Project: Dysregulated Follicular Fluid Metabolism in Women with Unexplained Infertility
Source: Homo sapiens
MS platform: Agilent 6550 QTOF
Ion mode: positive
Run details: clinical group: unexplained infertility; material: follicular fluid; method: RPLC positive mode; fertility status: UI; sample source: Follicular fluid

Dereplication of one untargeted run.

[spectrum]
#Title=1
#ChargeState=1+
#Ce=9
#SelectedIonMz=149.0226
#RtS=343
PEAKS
105.032 2 (C7H5O+ loss of CO2)
105.071 3
107.084 3
108.055 3
108.078 7
109.064 3
112.954 2
121.028 44 (C7H5O2+ loss of CO)
121.066 2
122.031 7
130.048 3
130.072 3
131.050 4
131.083 2
132.081 3
132.104 4
133.102 3
149.023 100 (precursor)
Call: The ion is C8H5O3+.

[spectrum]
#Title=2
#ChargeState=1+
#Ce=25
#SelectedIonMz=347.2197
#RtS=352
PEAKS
109.064 100 (C7H9O+)
119.085 8 (C9H11+)
123.080 22 (C8H11O+)
123.114 10
145.100 11 (C11H13+)
147.116 5 (C11H15+)
149.129 9
165.087 5
171.116 13 (C13H15+)
173.092 6
203.142 7 (C14H19O+)
209.129 8
211.145 6
251.180 6
269.191 11
281.184 6
287.200 6
347.223 11 (precursor)
Call: The ion is C21H31O4+. Class: Steroids and steroid derivatives.
Structure candidates for C21H30O4 [M+H]+, most likely first: Algestone, CC(=O)C1(O)C(O)CC2C3CC=C4CC(=O)CCC4(C)C3CCC21C: 0.14; other: 0.86

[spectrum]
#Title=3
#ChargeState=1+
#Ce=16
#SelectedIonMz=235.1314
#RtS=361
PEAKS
106.064 11
117.995 10
118.991 21
123.044 12
149.095 9 (C10H13O+ loss of C4H6O2)
151.074 11 (C9H11O2+ loss of C5H8O)
159.080 10 (C11H11O+ loss of C3H8O2)
161.058 46 (C10H9O2+ loss of C4H10O)
161.135 11
163.076 9
175.072 13
177.019 13
179.069 100 (C10H11O3+ loss of C4H8)
180.077 12 (C10H12O3+•)
189.161 11
207.134 17
218.148 9
235.131 50 (precursor)
Call: The ion is C14H19O3+.
